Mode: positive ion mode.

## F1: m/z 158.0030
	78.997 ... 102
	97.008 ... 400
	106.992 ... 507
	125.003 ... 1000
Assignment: Unknown. tR 1.6 min.

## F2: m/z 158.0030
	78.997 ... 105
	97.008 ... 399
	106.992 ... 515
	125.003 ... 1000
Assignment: Unassigned. tR 1.8 min.

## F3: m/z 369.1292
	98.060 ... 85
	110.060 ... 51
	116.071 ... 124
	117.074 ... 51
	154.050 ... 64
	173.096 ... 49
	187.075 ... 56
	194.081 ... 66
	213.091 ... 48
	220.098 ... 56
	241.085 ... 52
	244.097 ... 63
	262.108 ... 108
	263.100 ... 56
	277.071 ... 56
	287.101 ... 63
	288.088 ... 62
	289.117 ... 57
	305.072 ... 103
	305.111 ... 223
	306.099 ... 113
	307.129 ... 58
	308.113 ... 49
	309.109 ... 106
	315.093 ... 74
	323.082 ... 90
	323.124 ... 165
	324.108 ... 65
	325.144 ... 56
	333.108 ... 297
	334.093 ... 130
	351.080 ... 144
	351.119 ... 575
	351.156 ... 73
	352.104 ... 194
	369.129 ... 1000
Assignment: Ion C16H21N2O8+; neutral C16H20N2O8, RDBE 8; structure open. tR 1.2 min.
Peaks: m/z 98.060 C5H8NO+ | m/z 110.060 C6H8NO+ | m/z 116.071 C5H10NO2+ | m/z 154.050 C7H8NO3+ | m/z 173.096 C12H13O+ | m/z 187.075 C12H11O2+ | m/z 194.081 C10H12NO3+ | m/z 213.091 C14H13O2+ | m/z 220.098 C12H14NO3+ | m/z 241.085 C15H13O3+ | m/z 244.097 C14H14NO3+ | m/z 262.108 C14H16NO4+ | m/z 277.071 C14H13O6+ | m/z 287.101 C12H17NO7+• | m/z 305.111 C12H19NO8+• | m/z 307.129 C15H19N2O5+ | m/z 308.113 C15H18NO6+ | m/z 323.124 C15H19N2O6+ | m/z 324.108 C15H18NO7+ | m/z 333.108 C16H17N2O6+ | m/z 334.093 C16H16NO7+ | m/z 351.119 C16H19N2O7+ | m/z 352.104 C16H18NO8+ | m/z 369.129 C16H21N2O8+ (precursor)

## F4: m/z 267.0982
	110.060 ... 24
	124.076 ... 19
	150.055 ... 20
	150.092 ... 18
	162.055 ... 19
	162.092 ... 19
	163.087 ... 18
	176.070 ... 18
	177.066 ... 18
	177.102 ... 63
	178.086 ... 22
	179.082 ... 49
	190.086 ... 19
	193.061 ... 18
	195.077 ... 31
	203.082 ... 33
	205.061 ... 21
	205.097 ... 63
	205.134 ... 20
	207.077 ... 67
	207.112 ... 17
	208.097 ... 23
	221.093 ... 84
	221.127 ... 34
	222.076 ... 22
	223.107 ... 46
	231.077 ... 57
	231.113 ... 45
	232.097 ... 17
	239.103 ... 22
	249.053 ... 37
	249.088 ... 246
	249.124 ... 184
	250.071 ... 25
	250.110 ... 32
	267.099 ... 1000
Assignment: The ion is C12H15N2O5+. (p = 0.99). tR 1.0 min.
Peaks: m/z 110.060 C6H8NO+ | m/z 124.076 C7H10NO+ | m/z 150.055 C8H8NO2+ | m/z 150.092 C9H12NO+ | m/z 162.055 C9H8NO2+ | m/z 162.092 C10H12NO+ | m/z 163.087 C9H11N2O+ | m/z 176.070 C10H10NO2+ | m/z 177.066 C9H9N2O2+ | m/z 177.102 C10H13N2O+ | m/z 178.086 C10H12NO2+ | m/z 179.082 C9H11N2O2+ | m/z 190.086 C11H12NO2+ | m/z 193.061 C9H9N2O3+ | m/z 195.077 C9H11N2O3+ | m/z 203.082 C11H11N2O2+ | m/z 205.061 C10H9N2O3+ | m/z 205.097 C11H13N2O2+ | m/z 207.077 C10H11N2O3+ | m/z 208.097 C11H14NO3+ | m/z 221.093 C11H13N2O3+ | m/z 222.076 C11H12NO4+ | m/z 231.077 C12H11N2O3+ | m/z 239.103 C11H15N2O4+ | m/z 249.088 C12H13N2O4+ | m/z 250.071 C12H12NO5+ | m/z 267.099 C12H15N2O5+ (precursor)

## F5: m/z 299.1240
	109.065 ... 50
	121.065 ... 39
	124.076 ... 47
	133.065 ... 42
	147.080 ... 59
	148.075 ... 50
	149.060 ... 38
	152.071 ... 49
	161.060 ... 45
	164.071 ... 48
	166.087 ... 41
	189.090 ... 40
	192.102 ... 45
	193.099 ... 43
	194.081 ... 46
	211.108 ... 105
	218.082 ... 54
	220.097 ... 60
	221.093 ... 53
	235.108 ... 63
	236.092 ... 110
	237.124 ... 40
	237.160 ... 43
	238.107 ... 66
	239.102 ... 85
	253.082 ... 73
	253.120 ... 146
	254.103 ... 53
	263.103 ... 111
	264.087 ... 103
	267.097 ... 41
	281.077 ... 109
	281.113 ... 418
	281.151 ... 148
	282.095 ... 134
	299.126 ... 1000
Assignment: The ion is C13H19N2O6+. (p = 1.00). tR 1.3 min.
Peaks: m/z 109.065 C7H9O+ | m/z 121.065 C8H9O+ | m/z 124.076 C7H10NO+ | m/z 133.065 C9H9O+ | m/z 147.080 C10H11O+ | m/z 148.075 C9H10NO+ | m/z 149.060 C9H9O2+ | m/z 152.071 C8H10NO2+ | m/z 161.060 C10H9O2+ | m/z 164.071 C9H10NO2+ | m/z 166.087 C9H12NO2+ | m/z 189.090 C12H13O2+ | m/z 192.102 C11H14NO2+ | m/z 194.081 C10H12NO3+ | m/z 211.108 C10H15N2O3+ | m/z 218.082 C12H12NO3+ | m/z 220.097 C12H14NO3+ | m/z 221.093 C11H13N2O3+ | m/z 235.108 C12H15N2O3+ | m/z 236.092 C12H14NO4+ | m/z 237.124 C12H17N2O3+ | m/z 238.107 C12H16NO4+ | m/z 253.082 C11H13N2O5+ | m/z 254.103 C12H16NO5+ | m/z 263.103 C13H15N2O4+ | m/z 264.087 C13H14NO5+ | m/z 267.097 C12H15N2O5+ | m/z 281.113 C13H17N2O5+ | m/z 299.126 C13H19N2O6+ (precursor)

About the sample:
Source given for the study: environmental samples
Instrument: Q Exactive
Study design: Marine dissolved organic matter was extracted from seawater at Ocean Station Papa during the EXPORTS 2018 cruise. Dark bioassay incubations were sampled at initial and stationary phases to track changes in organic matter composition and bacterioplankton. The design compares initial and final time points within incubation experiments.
Setting: dark incubation experiment
Time: initial
Extract: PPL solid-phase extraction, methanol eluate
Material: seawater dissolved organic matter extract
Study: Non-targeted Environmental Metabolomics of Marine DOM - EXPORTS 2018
